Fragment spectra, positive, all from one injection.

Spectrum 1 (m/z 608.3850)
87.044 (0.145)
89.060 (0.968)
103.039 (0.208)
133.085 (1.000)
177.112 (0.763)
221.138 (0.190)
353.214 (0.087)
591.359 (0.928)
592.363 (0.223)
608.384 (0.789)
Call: [M+NH4]+ of C26H54O14. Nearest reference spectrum HO-PEG13-OH, OCCOCCOCCOCCOCCOCCOCCOCCOCCOCCOCCOCCOCCO; the fit is partial, so an isomer is as likely. tR 2.4 min.
Fragment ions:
  87.044: C4H7O2+
  89.060: C4H9O2+
  133.085: C6H13O3+
  177.112: C8H17O4+
  221.138: C10H21O5+
  608.384: C26H58NO14+ precursor

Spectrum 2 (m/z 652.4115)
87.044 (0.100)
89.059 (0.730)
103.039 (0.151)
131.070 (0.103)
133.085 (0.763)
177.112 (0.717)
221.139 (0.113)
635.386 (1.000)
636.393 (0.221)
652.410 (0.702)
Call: Level 3: C28H58O15 | [M+NH4]+ | HO-PEG14-OH or isomer | OCCOCCOCCOCCOCCOCCOCCOCCOCCOCCOCCOCCOCCOCCO. tR 2.5 min.
Fragment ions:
  87.044: C4H7O2+
  89.059: C4H9O2+
  131.070: C6H11O3+
  133.085: C6H13O3+
  177.112: C8H17O4+
  221.139: C10H21O5+
  635.386: C28H59O15+ (NH3 lost)
  652.410: C28H62NO15+ precursor

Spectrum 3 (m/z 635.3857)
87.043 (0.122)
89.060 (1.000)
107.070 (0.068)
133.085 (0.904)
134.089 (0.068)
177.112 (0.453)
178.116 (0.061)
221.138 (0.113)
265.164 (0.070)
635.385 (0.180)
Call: Ion formula C28H59O15+; adduct and structure open. Likely class: Organooxygen compounds. (p = 1.00). tR 2.5 min.
Fragment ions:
  87.043: C4H7O2+
  89.060: C4H9O2+
  107.070: C4H11O3+
  133.085: C6H13O3+
  177.112: C8H17O4+
  221.138: C10H21O5+
  265.164: C12H25O6+
  635.385: C28H59O15+ precursor

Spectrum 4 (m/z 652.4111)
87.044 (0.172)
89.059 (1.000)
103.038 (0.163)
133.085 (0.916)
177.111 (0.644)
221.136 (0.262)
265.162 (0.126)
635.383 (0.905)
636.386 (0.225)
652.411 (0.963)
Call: Formula C28H58O15, ion [M+NH4]+. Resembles HO-PEG14-OH (OCCOCCOCCOCCOCCOCCOCCOCCOCCOCCOCCOCCOCCOCCO) but not peak for peak; possibly an isomer. tR 2.5 min.
Fragment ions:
  87.044: C4H7O2+
  89.059: C4H9O2+
  133.085: C6H13O3+
  177.111: C8H17O4+
  652.411: C28H62NO15+ precursor

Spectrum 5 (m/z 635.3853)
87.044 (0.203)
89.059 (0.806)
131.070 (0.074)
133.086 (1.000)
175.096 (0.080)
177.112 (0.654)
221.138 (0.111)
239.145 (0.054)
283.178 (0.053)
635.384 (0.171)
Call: Ion formula C28H59O15+; adduct and structure open. (p = 1.00) Possibly an in-source product of scan 2. tR 2.5 min.
Fragment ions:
  87.044: C4H7O2+
  89.059: C4H9O2+
  131.070: C6H11O3+
  133.086: C6H13O3+
  175.096: C8H15O4+
  177.112: C8H17O4+
  221.138: C10H21O5+
  635.384: C28H59O15+ precursor

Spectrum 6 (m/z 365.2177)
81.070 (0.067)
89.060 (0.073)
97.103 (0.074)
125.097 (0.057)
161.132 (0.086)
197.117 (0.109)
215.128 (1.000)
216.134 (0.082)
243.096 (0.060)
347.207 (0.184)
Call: Likely formula C17H32O8 ([M+H]+, ion C17H33O8+). (p = 0.91). tR 2.8 min.
Structure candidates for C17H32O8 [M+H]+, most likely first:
  O=C(O)CCCCCCCC(=O)OCCOCCOCCOCCO (in silico) (20%)
  bis[2-(2-hydroxyethoxy)ethyl] nonanedioate, O=C(CCCCCCCC(=O)OCCOCCO)OCCOCCO (3%)
  not listed (77%)
Fragment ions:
  81.070: C6H9+
  89.060: C4H9O2+
  125.097: C8H13O+
  161.132: C12H17+
  197.117: C11H17O3+ (C6H16O5 lost)
  215.128: C11H19O4+ (C6H14O4 lost)
  347.207: C17H31O7+ (H2O lost)

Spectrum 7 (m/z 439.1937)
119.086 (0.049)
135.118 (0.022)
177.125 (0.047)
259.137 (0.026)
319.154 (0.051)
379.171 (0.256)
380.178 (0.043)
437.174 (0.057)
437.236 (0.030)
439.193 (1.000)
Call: Likely formula C20H32O9 ([M+Na]+, ion C20H32NaO9+). (p = 0.96). tR 3.2 min.
Structure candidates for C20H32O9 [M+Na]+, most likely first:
  CCCCC(OC(C)=O)C(OC(C)=O)C(OC(C)=O)C(CCCC=O)OC(C)=O (8%)
  CC(=O)OC(C)CC(CC(CC1CC(OC(C)=O)CCO1)OC(C)=O)OC(C)=O (7%)
  not listed (85%)
Fragment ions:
  119.086: C9H11+
  177.125: C10H18NaO+
  319.154: C18H23O5+ (C2H9NaO4 lost)
  379.171: C18H28NaO7+ (C2H4O2 lost)
  439.193: C20H32NaO9+ precursor

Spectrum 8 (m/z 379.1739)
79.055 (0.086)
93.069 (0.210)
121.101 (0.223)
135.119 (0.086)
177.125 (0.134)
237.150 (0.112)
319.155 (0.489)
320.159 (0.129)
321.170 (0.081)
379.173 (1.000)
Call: Likely formula C18H28O7 ([M+Na]+, ion C18H28NaO7+). (p = 0.92). tR 3.2 min.
Fragment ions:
  93.069: C7H9+
  121.101: C9H13+
  177.125: C10H18NaO+
  319.155: C18H23O5+ (H5NaO2 lost)
  321.170: C18H25O5+ (H3NaO2 lost)
  379.173: C18H28NaO7+ precursor

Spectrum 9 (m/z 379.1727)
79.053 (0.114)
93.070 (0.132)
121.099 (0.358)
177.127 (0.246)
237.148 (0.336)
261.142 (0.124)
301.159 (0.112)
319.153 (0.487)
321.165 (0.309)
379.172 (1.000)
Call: Likely formula C18H28O7 ([M+Na]+, ion C18H28NaO7+). Likely class: Carboxylic acids and derivatives. (p = 0.93). tR 3.2 min.
Fragment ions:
  79.053: C6H7+
  93.070: C7H9+
  177.127: C12H17O+
  237.148: C14H21O3+ (C4H7NaO4 lost)
  319.153: C18H23O5+ (H5NaO2 lost)
  321.165: C16H26NaO5+ (C2H2O2 lost)
  379.172: C18H28NaO7+ precursor

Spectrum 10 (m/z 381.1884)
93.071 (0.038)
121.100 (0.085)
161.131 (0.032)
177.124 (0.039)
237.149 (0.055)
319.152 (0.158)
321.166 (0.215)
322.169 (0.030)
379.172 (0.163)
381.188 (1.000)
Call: Likely formula C18H30O7 ([M+Na]+, ion C18H30NaO7+). (p = 0.98). tR 3.2 min.
Structure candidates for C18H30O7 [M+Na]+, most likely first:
  2-[6-(2,4-diacetyloxybutyl)-3-methyloxan-2-yl]ethyl acetate, CC(=O)OCCC(CC1CCC(C)C(CCOC(C)=O)O1)OC(C)=O (16%)
  not listed (84%)
Fragment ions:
  93.071: C7H9+
  121.100: C9H13+
  161.131: C12H17+
  177.124: C10H18NaO+
  321.166: C16H26NaO5+ (C2H4O2 lost)
  381.188: C18H30NaO7+ precursor

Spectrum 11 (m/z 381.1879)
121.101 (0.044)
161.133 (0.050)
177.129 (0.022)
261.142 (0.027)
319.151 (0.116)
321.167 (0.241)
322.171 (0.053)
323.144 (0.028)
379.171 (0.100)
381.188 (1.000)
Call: Likely formula C18H30O7 ([M+Na]+, ion C18H30NaO7+). (p = 0.97). tR 3.3 min.
Structure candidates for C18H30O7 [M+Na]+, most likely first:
  2-[6-(2,4-diacetyloxybutyl)-3-methyloxan-2-yl]ethyl acetate, CC(=O)OCCC(CC1CCC(C)C(CCOC(C)=O)O1)OC(C)=O (16%)
  not listed (84%)
Fragment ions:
  121.101: C9H13+
  161.133: C12H17+
  319.151: C16H24NaO5+ (C2H6O2 lost)
  321.167: C16H26NaO5+ (C2H4O2 lost)
  323.144: C15H24NaO6+ (C3H6O lost)
  381.188: C18H30NaO7+ precursor

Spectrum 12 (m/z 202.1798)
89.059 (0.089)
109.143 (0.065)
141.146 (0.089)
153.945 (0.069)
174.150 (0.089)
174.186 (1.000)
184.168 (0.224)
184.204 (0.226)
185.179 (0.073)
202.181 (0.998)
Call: Ion formula C11H24NO2+; adduct and structure open. (p = 0.96). tR 3.3 min.
Fragment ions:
  174.186: C10H24NO+ (CO lost)
  184.168: C11H22NO+ (H2O lost)
  202.181: C11H24NO2+ precursor

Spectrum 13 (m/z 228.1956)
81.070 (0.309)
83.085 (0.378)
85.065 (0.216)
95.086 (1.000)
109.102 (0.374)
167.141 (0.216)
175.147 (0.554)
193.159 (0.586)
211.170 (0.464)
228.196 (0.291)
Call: Ion formula C13H26NO2+; adduct and structure open. (p = 1.00). tR 3.3 min.
Fragment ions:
  81.070: C6H9+ (C7H17NO2 lost)
  83.085: C6H11+ (C7H15NO2 lost)
  85.065: C5H9O+ (C8H17NO lost)
  95.086: C7H11+ (C6H15NO2 lost)
  175.147: C13H19+ (2 H2O + NH3 lost)
  193.159: C13H21O+ (H2O + NH3 lost)
  211.170: C13H23O2+ (NH3 lost)
  228.196: C13H26NO2+ precursor

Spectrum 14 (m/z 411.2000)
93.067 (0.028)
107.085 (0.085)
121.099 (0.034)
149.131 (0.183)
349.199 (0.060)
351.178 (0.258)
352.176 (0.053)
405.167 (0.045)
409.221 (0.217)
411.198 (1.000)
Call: Likely formula C19H32O8 ([M+Na]+, ion C19H32NaO8+). (p = 0.95). tR 3.7 min.
Fragment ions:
  107.085: C8H11+
  149.131: C11H17+
  349.199: C18H30NaO5+ (CH2O3 lost)
  411.198: C19H32NaO8+ precursor

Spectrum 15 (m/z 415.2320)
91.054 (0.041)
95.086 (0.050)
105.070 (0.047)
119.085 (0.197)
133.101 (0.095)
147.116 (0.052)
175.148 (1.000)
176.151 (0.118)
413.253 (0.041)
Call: Likely formula C21H34O8 ([M+H]+, ion C21H35O8+). (p = 0.90). tR 3.8 min.
Structure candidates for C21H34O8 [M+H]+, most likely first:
  CC(=O)OC(C)C=CC1=C(C)CC(OC2OC(CO)C(O)C(O)C2O)CC1(C)C (in silico) (11%)
  not listed (89%)
Fragment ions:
  91.054: C7H7+
  95.086: C7H11+
  105.070: C8H9+
  119.085: C9H11+
  133.101: C10H13+
  147.116: C11H15+
  175.148: C13H19+

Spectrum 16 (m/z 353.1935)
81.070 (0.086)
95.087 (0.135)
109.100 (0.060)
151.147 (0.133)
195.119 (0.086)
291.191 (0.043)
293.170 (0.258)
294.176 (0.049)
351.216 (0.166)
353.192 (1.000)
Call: Likely formula C17H30O6 ([M+Na]+, ion C17H30NaO6+). (p = 0.94). tR 4.2 min.
Structure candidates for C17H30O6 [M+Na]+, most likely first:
  CCCCCCCCC(OC(C)=O)C(COC(C)=O)OC(C)=O (in silico) (5%)
  2,2-bis(acetyloxymethyl)nonyl acetate, CCCCCCCC(COC(C)=O)(COC(C)=O)COC(C)=O (5%)
  not listed (90%)
Fragment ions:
  81.070: C6H9+
  109.100: C8H13+
  151.147: C11H19+
  291.191: C16H28NaO3+ (CH2O3 lost)
  293.170: C15H26NaO4+ (C2H4O2 lost)
  353.192: C17H30NaO6+ precursor

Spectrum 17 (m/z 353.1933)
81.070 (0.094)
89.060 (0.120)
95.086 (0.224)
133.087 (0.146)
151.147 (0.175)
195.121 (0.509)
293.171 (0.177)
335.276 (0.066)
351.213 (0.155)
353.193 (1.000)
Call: Likely formula C17H30O6 ([M+Na]+, ion C17H30NaO6+). (p = 0.96). tR 4.2 min.
Structure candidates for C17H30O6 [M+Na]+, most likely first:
  CCCCCCCCC(OC(C)=O)C(COC(C)=O)OC(C)=O (in silico) (5%)
  2,2-bis(acetyloxymethyl)nonyl acetate, CCCCCCCC(COC(C)=O)(COC(C)=O)COC(C)=O (5%)
  not listed (90%)
Fragment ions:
  81.070: C6H9+
  89.060: C4H9O2+
  95.086: C7H11+
  151.147: C11H19+
  195.121: C8H19O5+ (C9H11NaO lost)
  293.171: C15H26NaO4+ (C2H4O2 lost)
  353.193: C17H30NaO6+ precursor

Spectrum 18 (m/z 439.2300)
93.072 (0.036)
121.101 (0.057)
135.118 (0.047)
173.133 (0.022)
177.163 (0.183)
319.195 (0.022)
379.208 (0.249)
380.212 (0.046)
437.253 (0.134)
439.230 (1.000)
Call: Likely formula C21H36O8 ([M+Na]+, ion C21H36NaO8+). Likely class: Carboxylic acids and derivatives. (p = 0.94). tR 4.3 min.
Fragment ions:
  121.101: C9H13+
  173.133: C13H17+
  177.163: C13H21+
  379.208: C19H32NaO6+ (C2H4O2 lost)
  439.230: C21H36NaO8+ precursor

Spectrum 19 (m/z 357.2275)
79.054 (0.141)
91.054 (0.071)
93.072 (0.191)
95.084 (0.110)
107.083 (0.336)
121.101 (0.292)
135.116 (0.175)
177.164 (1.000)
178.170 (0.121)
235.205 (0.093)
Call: Likely formula C19H32O6 ([M+H]+, ion C19H33O6+). (p = 0.94). tR 4.3 min.
Fragment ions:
  79.054: C6H7+
  91.054: C7H7+
  121.101: C9H13+
  135.116: C10H15+
  177.164: C13H21+ (C6H12O6 lost)
  235.205: C16H27O+ (C3H6O5 lost)

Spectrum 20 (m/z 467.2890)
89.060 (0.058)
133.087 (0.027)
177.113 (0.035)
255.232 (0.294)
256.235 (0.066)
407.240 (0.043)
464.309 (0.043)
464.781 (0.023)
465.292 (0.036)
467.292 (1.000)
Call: No confident match or formula. tR 5.0 min.

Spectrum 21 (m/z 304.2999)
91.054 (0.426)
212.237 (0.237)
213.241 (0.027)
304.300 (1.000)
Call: Benzododecinium, CCCCCCCCCCCC[N+](C)(C)Cc1ccccc1 or a close isomer (C21H38N, [M]+). Likely class: Benzene and substituted derivatives. (p = 0.96). tR 5.0 min.
Structure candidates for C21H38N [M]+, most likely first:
  Benzododecinium, CCCCCCCCCCCC[N+](C)(C)Cc1ccccc1 (96%)
  not listed (4%)
Fragment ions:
  91.054: C7H7+
  212.237: C14H30N+ (C7H8 lost)
  304.300: C21H38N+ precursor

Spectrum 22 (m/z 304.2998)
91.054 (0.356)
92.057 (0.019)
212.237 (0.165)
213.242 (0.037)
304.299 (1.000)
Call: Benzododecinium, CCCCCCCCCCCC[N+](C)(C)Cc1ccccc1 or a close isomer (C21H38N, [M]+). Likely class: Benzene and substituted derivatives. (p = 0.96). tR 5.1 min.
Structure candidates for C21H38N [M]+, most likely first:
  Benzododecinium, CCCCCCCCCCCC[N+](C)(C)Cc1ccccc1 (96%)
  not listed (4%)
Fragment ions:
  91.054: C7H7+
  212.237: C14H30N+ (C7H8 lost)
  304.299: C21H38N+ precursor

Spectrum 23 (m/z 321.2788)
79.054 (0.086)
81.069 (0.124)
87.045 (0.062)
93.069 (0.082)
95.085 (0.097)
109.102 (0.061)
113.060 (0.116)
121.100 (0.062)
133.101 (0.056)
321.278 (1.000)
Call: Ion formula C21H37O2+; adduct and structure open. (p = 1.00). tR 5.4 min.
Fragment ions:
  79.054: C6H7+
  81.069: C6H9+
  93.069: C7H9+
  95.085: C7H11+
  109.102: C8H13+
  113.060: C6H9O2+
  121.100: C9H13+
  133.101: C10H13+ (C11H24O2 lost)
  321.278: C21H37O2+ precursor

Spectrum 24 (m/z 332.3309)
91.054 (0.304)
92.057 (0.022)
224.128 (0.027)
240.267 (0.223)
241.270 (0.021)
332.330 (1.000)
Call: Benzyl-dimethyl-tetradecylammonium, CCCCCCCCCCCCCC[N+](C)(C)Cc1ccccc1 or a close isomer (C23H42N, [M]+). (p = 0.95). tR 6.0 min.
Structure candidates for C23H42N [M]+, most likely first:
  Benzyl-dimethyl-tetradecylammonium, CCCCCCCCCCCCCC[N+](C)(C)Cc1ccccc1 (95%)
  not listed (5%)
Fragment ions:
  91.054: C7H7+
  240.267: C16H34N+ (C7H8 lost)
  332.330: C23H42N+ precursor

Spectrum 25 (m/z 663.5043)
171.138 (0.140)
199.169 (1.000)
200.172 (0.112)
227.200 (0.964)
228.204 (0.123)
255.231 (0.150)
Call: Ion formula C36H71O10+; adduct and structure open. This ion alone may not settle the call. (p = 0.96). tR 7.2 min.
Fragment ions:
  171.138: C10H19O2+
  199.169: C12H23O2+
  227.200: C14H27O2+
  255.231: C16H31O2+

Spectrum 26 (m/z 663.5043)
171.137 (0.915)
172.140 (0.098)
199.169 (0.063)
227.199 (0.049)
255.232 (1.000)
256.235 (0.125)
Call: Ion formula C36H71O10+; adduct and structure open. This ion alone may not settle the call. (p = 0.95). tR 7.2 min.
Fragment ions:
  171.137: C10H19O2+
  199.169: C12H23O2+
  255.232: C16H31O2+

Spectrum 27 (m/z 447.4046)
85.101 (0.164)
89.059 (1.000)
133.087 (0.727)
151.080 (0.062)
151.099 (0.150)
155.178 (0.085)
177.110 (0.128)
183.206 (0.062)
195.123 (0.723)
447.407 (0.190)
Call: Likely formula C26H54O5 ([M+H]+, ion C26H55O5+). (p = 0.93). tR 7.3 min.
Structure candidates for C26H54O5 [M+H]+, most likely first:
  2-[2-[2-(2-octadecoxyethoxy)ethoxy]ethoxy]ethanol, CCCCCCCCCCCCCCCCCCOCCOCCOCCOCCO (49%)
  not listed (51%)
Fragment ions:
  85.101: C6H13+
  195.123: C8H19O5+
  447.407: C26H55O5+ precursor

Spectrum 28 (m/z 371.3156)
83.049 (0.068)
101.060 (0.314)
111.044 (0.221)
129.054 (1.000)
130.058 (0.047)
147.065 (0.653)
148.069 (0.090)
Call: Formula C22H42O4, ion [M+H]+. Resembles Di(2-ethylhexyl) adipate (CCCCC(CC)COC(=O)CCCCC(=O)OCC(CC)CCCC) but not peak for peak; possibly an isomer. tR 7.3 min.
Fragment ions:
  101.060: C5H9O2+
  111.044: C6H7O2+
  129.054: C6H9O3+
  147.065: C6H11O4+

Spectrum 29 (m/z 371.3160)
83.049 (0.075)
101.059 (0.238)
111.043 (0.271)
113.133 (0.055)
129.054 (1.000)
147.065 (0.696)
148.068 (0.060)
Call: Tentative: Di(2-ethylhexyl) adipate (C22H42O4, [M+H]+), CCCCC(CC)COC(=O)CCCCC(=O)OCC(CC)CCCC, or a close isomer. tR 7.3 min.
Fragment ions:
  101.059: C5H9O2+
  111.043: C6H7O2+
  129.054: C6H9O3+
  147.065: C6H11O4+

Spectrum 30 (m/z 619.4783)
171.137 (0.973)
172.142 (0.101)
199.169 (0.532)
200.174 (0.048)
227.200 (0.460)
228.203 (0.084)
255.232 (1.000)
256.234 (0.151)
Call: Ion formula C34H67O9+; adduct and structure open. This ion alone may not settle the call. (p = 0.95). tR 7.3 min.
Fragment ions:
  171.137: C10H19O2+
  199.169: C12H23O2+
  227.200: C14H27O2+
  255.232: C16H31O2+

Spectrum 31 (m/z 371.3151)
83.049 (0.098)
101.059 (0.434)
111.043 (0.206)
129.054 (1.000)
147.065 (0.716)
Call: Tentative: Di(2-ethylhexyl) adipate (C22H42O4, [M+H]+), CCCCC(CC)COC(=O)CCCCC(=O)OCC(CC)CCCC, or a close isomer. tR 7.4 min.
Fragment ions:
  101.059: C5H9O2+
  111.043: C6H7O2+
  129.054: C6H9O3+
  147.065: C6H11O4+

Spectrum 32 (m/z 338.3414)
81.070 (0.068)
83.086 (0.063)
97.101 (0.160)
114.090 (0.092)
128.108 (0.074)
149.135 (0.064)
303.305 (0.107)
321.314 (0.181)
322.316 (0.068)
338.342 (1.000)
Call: Likely formula C22H43NO ([M+H]+, ion C22H44NO+). (p = 0.96). tR 7.5 min.
Fragment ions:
  81.070: C6H9+
  83.086: C6H11+
  97.101: C7H13+
  128.108: C7H14NO+
  303.305: C22H39+ (H2O + NH3 lost)
  321.314: C22H41O+ (NH3 lost)
  338.342: C22H44NO+ precursor

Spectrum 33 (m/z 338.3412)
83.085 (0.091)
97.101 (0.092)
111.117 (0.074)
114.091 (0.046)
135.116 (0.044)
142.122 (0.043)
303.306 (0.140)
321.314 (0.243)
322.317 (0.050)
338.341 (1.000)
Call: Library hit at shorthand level: FA 22:1 amide | C22H43NO | [M+H]+. Double-bond position and branching are not determined. tR 7.5 min.
Fragment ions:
  83.085: C6H11+
  97.101: C7H13+
  111.117: C8H15+
  114.091: C6H12NO+
  135.116: C10H15+
  142.122: C8H16NO+ (C14H28 lost)
  321.314: C22H41O+ (NH3 lost)
  338.341: C22H44NO+ precursor

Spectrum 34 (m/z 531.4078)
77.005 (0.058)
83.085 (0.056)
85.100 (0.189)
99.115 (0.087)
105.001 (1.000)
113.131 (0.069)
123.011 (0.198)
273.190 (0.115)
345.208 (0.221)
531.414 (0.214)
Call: CCCCCCCCCCCCOC(=O)CCSCCC(=O)OCCCCCCC(O)CCCCC or a close isomer (C30H58O5S, [M+H]+). (p = 0.94). tR 8.1 min.
Structure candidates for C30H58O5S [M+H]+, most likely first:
  Didodecyl 3,3'-sulphinylbispropionate, CCCCCCCCCCCCOC(=O)CC[S+]([O-])CCC(=O)OCCCCCCCCCCCC (21%)
  CCCCCCCCCCCCOC(=O)CCSCCC(=O)OCCCCCCC(O)CCCCC (12%)
  not listed (67%)
Fragment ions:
  77.005: C2H5OS+
  83.085: C6H11+
  105.001: C3H5O2S+
  113.131: C8H17+
  123.011: C3H7O3S+
  345.208: C18H33O4S+ (C12H26O lost)

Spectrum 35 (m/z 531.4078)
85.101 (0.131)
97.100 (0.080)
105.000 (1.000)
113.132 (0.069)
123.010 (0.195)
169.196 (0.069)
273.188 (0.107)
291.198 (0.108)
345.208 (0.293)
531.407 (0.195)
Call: Level 2: C30H58O5S | [M+H]+ | CCCCCCCCCCCCOC(=O)CCSCCC(=O)OCCCCCCC(O)CCCCC Branching and double-bond position are not determined by this spectrum. tR 8.1 min.
Fragment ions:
  85.101: C6H13+
  97.100: C7H13+
  105.000: C3H5O2S+
  113.132: C8H17+
  123.010: C3H7O3S+
  273.188: C15H29O2S+
  291.198: C15H31O3S+
  345.208: C18H33O4S+ (C12H26O lost)
  531.407: C30H59O5S+ precursor

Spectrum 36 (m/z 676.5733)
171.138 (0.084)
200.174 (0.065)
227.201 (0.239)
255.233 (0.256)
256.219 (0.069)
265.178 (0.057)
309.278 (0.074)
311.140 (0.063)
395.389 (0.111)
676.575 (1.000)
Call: Unassigned. tR 8.5 min.

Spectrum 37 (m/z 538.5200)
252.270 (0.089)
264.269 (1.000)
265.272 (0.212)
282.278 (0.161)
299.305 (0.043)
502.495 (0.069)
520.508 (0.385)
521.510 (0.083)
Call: [M+H]+ of Cer 18:1;O2/16:0, C34H67NO3 (rule-based lipid annotation). Double-bond positions are not determined. tR 8.9 min.
Fragment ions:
  264.269: C18H34N+
  282.278: C18H36NO+
  502.495: C34H64NO+ (2 H2O lost)
  520.508: C34H66NO2+ (H2O lost)

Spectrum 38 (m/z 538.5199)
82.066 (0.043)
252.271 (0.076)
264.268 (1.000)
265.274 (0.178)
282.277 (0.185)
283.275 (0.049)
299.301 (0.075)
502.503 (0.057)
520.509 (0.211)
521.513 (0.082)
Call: Head-group and chain ions give ceramide: Cer 18:1;O2/16:0, C34H67NO3, [M+H]+. tR 9.0 min.
Fragment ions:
  82.066: C5H8N+
  264.268: C18H34N+
  282.277: C18H36NO+
  520.509: C34H66NO2+ (H2O lost)

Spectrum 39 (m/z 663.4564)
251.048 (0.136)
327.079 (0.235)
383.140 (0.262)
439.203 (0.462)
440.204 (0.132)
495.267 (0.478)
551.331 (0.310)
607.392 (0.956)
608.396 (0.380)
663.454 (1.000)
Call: C42H63O4P, seen as [M+H]+. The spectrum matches Tris(2,4-di-tert-butylphenyl)phosphate, CC(C)(C)c1ccc(OP(=O)(Oc2ccc(C(C)(C)C)cc2C(C)(C)C)Oc2ccc(C(C)(C)C)cc2C(C)(C)C)c(C(C)(C)C)c1 (MSI level 2). tR 9.3 min.
Fragment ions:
  383.140: C22H24O4P+
  439.203: C26H32O4P+
  495.267: C30H40O4P+ (C12H24 lost)
  607.392: C38H56O4P+ (C4H8 lost)
  663.454: C42H64O4P+ precursor

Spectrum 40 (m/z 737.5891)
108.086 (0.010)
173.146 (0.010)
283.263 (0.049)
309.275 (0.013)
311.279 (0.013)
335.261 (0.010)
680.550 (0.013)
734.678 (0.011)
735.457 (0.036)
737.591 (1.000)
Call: Unknown. tR 10.1 min.

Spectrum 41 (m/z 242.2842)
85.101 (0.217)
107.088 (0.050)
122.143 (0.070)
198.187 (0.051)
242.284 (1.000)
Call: Ion formula C16H36N+; adduct and structure open. (p = 1.00). tR 11.8 min.
Fragment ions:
  85.101: C6H13+ (C10H23N lost)
  242.284: C16H36N+ precursor

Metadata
Species: Homo sapiens
Mass spectrometer: maXis
Preparation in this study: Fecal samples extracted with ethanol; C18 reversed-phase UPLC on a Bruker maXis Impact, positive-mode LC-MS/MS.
Study design: Fecal samples from American Gut Project participants, a subset chosen for high or low plant consumption.
Method: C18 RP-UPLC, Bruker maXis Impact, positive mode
Extract: ethanol
Material: feces
Title: AGP high/low plant consumption subset
